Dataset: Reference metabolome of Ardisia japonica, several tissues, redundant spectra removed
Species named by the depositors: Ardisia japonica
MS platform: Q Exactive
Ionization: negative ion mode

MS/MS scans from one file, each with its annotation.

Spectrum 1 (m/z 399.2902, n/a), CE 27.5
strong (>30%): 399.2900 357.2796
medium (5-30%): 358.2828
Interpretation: Likely formula C26H40O3 ([M-H]-, ion C26H39O3-). Estimated probability 0.90.
Annotated peaks: 399.2900 C26H39O3- (precursor) | 357.2796 C24H37O2-

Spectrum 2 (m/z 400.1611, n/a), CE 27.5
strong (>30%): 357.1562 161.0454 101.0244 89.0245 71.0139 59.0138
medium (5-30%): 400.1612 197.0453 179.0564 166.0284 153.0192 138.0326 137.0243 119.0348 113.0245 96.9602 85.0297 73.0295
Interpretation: Composition C18H26NO9-; not identified further. Estimated probability 0.98.
Annotated peaks: 400.1612 C18H26NO9- (precursor) | 357.1562 C17H25O8- | 197.0453 C9H9O5- | 179.0564 C6H11O6- | 161.0454 C6H9O5- | 153.0192 C7H5O4- | 138.0326 C7H6O3-• | 137.0243 C7H5O3- | 119.0348 C4H7O4- | 113.0245 C5H5O3- | 101.0244 C4H5O3- | 89.0245 C3H5O3- | 85.0297 C4H5O2- | 73.0295 C3H5O2- | 71.0139 C3H3O2- | 59.0138 C2H3O2-

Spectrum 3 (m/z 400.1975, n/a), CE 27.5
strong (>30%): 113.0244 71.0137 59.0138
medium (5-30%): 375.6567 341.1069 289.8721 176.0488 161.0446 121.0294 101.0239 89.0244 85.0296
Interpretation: Composition C19H30NO8-; not identified further. Estimated probability 0.98.
Annotated peaks: 176.0488 C10H8O3-• | 121.0294 C7H5O2- | 113.0244 C5H5O3- | 101.0239 C4H5O3- | 89.0244 C3H5O3- | 85.0296 C4H5O2- | 71.0137 C3H3O2- | 59.0138 C2H3O2-

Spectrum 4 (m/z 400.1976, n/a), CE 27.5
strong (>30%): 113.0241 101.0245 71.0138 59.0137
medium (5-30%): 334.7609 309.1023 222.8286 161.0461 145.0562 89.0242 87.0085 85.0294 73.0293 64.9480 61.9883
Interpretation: Composition C19H30NO8-; not identified further. Estimated probability 0.98.
Annotated peaks: 161.0461 C6H9O5- | 113.0241 C5H5O3- | 101.0245 C4H5O3- | 89.0242 C3H5O3- | 87.0085 C3H3O3- | 85.0294 C4H5O2- | 73.0293 C3H5O2- | 71.0138 C3H3O2- | 59.0137 C2H3O2-

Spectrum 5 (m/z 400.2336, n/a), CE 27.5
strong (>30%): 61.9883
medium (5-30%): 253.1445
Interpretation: Composition C20H34NO7-; not identified further. Estimated probability 0.93.
Annotated peaks: 253.1445 C14H21O4-

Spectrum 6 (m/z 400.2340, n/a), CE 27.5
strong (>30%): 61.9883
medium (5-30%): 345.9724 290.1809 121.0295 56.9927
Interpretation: Composition C20H34NO7-; not identified further. Estimated probability 0.93.
Annotated peaks: 121.0295 C7H5O2-

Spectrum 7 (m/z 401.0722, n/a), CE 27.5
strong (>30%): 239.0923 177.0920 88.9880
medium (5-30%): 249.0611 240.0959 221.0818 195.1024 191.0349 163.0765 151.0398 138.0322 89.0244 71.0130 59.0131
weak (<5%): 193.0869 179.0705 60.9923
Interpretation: C16H17O12- fits the precursor and fragments; [M-H]- of C16H18O12. Structure not assigned.
Annotated peaks: 249.0611 C9H13O8- | 239.0923 C12H15O5- | 221.0818 C12H13O4- | 193.0869 C11H13O3- | 191.0349 C10H7O4- | 179.0705 C10H11O3- | 177.0920 C11H13O2- | 163.0765 C10H11O2- | 151.0398 C8H7O3- | 138.0322 C7H6O3-• | 89.0244 C3H5O3- | 88.9880 C2HO4- | 71.0130 C3H3O2- | 60.9923 CHO3- | 59.0131 C2H3O2-

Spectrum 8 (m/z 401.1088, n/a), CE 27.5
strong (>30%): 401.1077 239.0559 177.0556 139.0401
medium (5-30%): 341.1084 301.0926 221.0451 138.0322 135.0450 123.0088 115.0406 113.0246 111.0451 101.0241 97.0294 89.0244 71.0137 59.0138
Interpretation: Likely formula C17H22O11 ([M-H]-, ion C17H21O11-). Estimated probability 0.99.
Annotated peaks: 401.1077 C17H21O11- (precursor) | 301.0926 C13H17O8- | 239.0559 C11H11O6- | 221.0451 C11H9O5- | 177.0556 C10H9O3- | 139.0401 C7H7O3- | 135.0450 C8H7O2- | 115.0406 C5H7O3- | 113.0246 C5H5O3- | 111.0451 C6H7O2- | 101.0241 C4H5O3- | 97.0294 C5H5O2- | 89.0244 C3H5O3- | 71.0137 C3H3O2- | 59.0138 C2H3O2-

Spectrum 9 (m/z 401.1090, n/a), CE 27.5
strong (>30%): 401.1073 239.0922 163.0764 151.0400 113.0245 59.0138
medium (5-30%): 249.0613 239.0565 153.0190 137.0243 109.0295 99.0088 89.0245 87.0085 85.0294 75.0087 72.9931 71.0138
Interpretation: Likely formula C17H22O11 ([M-H]-, ion C17H21O11-). Estimated probability 0.95.
Annotated peaks: 401.1073 C17H21O11- (precursor) | 249.0613 C9H13O8- | 239.0922 C12H15O5- | 239.0565 C11H11O6- | 163.0764 C10H11O2- | 153.0190 C7H5O4- | 151.0400 C8H7O3- | 137.0243 C7H5O3- | 113.0245 C5H5O3- | 109.0295 C6H5O2- | 99.0088 C4H3O3- | 89.0245 C3H5O3- | 87.0085 C3H3O3- | 85.0294 C4H5O2- | 75.0087 C2H3O3- | 72.9931 C2HO3- | 71.0138 C3H3O2- | 59.0138 C2H3O2-

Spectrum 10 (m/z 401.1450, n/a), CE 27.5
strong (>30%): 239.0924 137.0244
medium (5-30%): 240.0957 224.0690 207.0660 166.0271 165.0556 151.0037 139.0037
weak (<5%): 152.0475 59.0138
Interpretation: Likely formula C18H26O10 ([M-H]-, ion C18H25O10-). Estimated probability 0.96.
Annotated peaks: 239.0924 C12H15O5- | 224.0690 C11H12O5-• | 207.0660 C11H11O4- | 165.0556 C9H9O3- | 137.0244 C7H5O3- | 59.0138 C2H3O2-

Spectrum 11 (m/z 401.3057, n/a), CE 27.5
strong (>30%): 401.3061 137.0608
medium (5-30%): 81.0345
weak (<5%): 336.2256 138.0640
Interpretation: Likely formula C26H42O3 ([M-H]-, ion C26H41O3-). Estimated probability 0.72.
Annotated peaks: 401.3061 C26H41O3- (precursor) | 137.0608 C8H9O2- | 81.0345 C5H5O-

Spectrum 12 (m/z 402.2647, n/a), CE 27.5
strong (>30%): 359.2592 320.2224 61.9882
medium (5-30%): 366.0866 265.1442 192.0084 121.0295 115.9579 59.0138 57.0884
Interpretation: Tentative composition C24H36NO4-. Estimated probability 0.88.
Annotated peaks: 359.2592 C23H35O3- | 320.2224 C19H30NO3- | 265.1442 C15H21O4- | 121.0295 C7H5O2- | 59.0138 C2H3O2-

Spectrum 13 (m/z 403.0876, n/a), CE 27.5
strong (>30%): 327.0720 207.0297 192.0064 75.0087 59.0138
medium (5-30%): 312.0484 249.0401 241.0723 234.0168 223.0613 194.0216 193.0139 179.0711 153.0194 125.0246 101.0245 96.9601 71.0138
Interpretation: Tentative composition C16H19O12-. Estimated probability 0.76.
Annotated peaks: 327.0720 C14H15O9- | 312.0484 C13H12O9-• | 249.0401 C12H9O6- | 241.0723 C11H13O6- | 234.0168 C11H6O6-• | 223.0613 C11H11O5- | 207.0297 C10H7O5- | 194.0216 C9H6O5-• | 193.0139 C9H5O5- | 179.0711 C10H11O3- | 153.0194 C7H5O4- | 125.0246 C6H5O3- | 101.0245 C4H5O3- | 75.0087 C2H3O3- | 71.0138 C3H3O2- | 59.0138 C2H3O2-

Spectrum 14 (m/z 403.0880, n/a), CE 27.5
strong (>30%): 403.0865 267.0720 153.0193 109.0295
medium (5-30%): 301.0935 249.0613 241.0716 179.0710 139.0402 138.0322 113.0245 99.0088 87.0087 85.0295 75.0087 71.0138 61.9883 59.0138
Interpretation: Composition C16H19O12-; not identified further. Estimated probability 1.00.
Annotated peaks: 403.0865 C16H19O12- (precursor) | 301.0935 C13H17O8- | 267.0720 C9H15O9- | 249.0613 C9H13O8- | 241.0716 C11H13O6- | 179.0710 C10H11O3- | 153.0193 C7H5O4- | 139.0402 C7H7O3- | 138.0322 C7H6O3-• | 113.0245 C5H5O3- | 109.0295 C6H5O2- | 99.0088 C4H3O3- | 87.0087 C3H3O3- | 85.0295 C4H5O2- | 75.0087 C2H3O3- | 71.0138 C3H3O2- | 59.0138 C2H3O2-

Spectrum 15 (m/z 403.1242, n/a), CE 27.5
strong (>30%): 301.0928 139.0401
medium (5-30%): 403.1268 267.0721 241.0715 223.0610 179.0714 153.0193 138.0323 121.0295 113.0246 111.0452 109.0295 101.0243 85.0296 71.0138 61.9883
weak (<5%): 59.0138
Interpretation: Likely formula C17H24O11 ([M-H]-, ion C17H23O11-). Estimated probability 0.97.
Annotated peaks: 403.1268 C17H23O11- (precursor) | 301.0928 C13H17O8- | 267.0721 C9H15O9- | 241.0715 C11H13O6- | 223.0610 C11H11O5- | 179.0714 C10H11O3- | 153.0193 C7H5O4- | 139.0401 C7H7O3- | 138.0323 C7H6O3-• | 121.0295 C7H5O2- | 113.0246 C5H5O3- | 111.0452 C6H7O2- | 109.0295 C6H5O2- | 101.0243 C4H5O3- | 85.0296 C4H5O2- | 71.0138 C3H3O2- | 59.0138 C2H3O2-

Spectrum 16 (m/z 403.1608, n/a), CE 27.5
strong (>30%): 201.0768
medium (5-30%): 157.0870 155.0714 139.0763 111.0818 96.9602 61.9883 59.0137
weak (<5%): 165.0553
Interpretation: Composition C18H27O10-; not identified further. Estimated probability 0.99.
Annotated peaks: 201.0768 C9H13O5- | 165.0553 C9H9O3- | 157.0870 C8H13O3- | 155.0714 C8H11O3- | 139.0763 C8H11O2- | 111.0818 C7H11O- | 59.0137 C2H3O2-

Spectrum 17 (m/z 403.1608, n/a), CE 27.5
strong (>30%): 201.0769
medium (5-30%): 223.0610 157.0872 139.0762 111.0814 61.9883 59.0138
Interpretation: Composition C18H27O10-; not identified further. Estimated probability 0.99.
Annotated peaks: 223.0610 C11H11O5- | 201.0769 C9H13O5- | 157.0872 C8H13O3- | 139.0762 C8H11O2- | 111.0814 C7H11O- | 59.0138 C2H3O2-

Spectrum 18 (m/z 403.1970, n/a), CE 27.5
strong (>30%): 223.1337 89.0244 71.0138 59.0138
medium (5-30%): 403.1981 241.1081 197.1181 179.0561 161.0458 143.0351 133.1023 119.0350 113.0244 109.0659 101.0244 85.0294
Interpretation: Level 3: related to the [M-H]- ion of a known compound, CC1=C(COC2OC(CO)C(O)C(O)C2O)C(C(CO)C(=O)O)CC1, with +C3H6 (+42.0470 Da). So [M-H]- of C19H32O9. The scaffold is a hypothesis.
Annotated peaks: 403.1981 C19H31O9- (precursor) | 223.1337 C13H19O3- | 179.0561 C6H11O6- | 161.0458 C6H9O5- | 143.0351 C6H7O4- | 119.0350 C4H7O4- | 113.0244 C5H5O3- | 101.0244 C4H5O3- | 89.0244 C3H5O3- | 85.0294 C4H5O2- | 71.0138 C3H3O2- | 59.0138 C2H3O2-

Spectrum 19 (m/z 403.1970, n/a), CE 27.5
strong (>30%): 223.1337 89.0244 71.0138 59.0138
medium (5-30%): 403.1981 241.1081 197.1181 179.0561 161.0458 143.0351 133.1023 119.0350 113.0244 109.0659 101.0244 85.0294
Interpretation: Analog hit: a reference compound | CC1=C(COC2OC(CO)C(O)C(O)C2O)C(C(CO)C(=O)O)CC1 | [M-H]- | delta +42.0470 | +C3H6. That gives C19H32O9 ([M-H]-). The link is tentative.
Annotated peaks: 403.1981 C19H31O9- (precursor) | 223.1337 C13H19O3- | 179.0561 C6H11O6- | 161.0458 C6H9O5- | 143.0351 C6H7O4- | 119.0350 C4H7O4- | 113.0244 C5H5O3- | 101.0244 C4H5O3- | 89.0244 C3H5O3- | 85.0294 C4H5O2- | 71.0138 C3H3O2- | 59.0138 C2H3O2-

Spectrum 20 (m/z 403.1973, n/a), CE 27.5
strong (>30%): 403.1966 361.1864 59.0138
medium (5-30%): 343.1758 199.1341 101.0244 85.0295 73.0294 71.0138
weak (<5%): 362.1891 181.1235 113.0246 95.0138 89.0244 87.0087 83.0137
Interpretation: Composition C19H31O9-; not identified further. Estimated probability 1.00.
Annotated peaks: 403.1966 C19H31O9- (precursor) | 361.1864 C17H29O8- | 343.1758 C17H27O7- | 199.1341 C11H19O3- | 181.1235 C11H17O2- | 113.0246 C5H5O3- | 101.0244 C4H5O3- | 95.0138 C5H3O2- | 89.0244 C3H5O3- | 87.0087 C3H3O3- | 85.0295 C4H5O2- | 83.0137 C4H3O2- | 73.0294 C3H5O2- | 71.0138 C3H3O2- | 59.0138 C2H3O2-
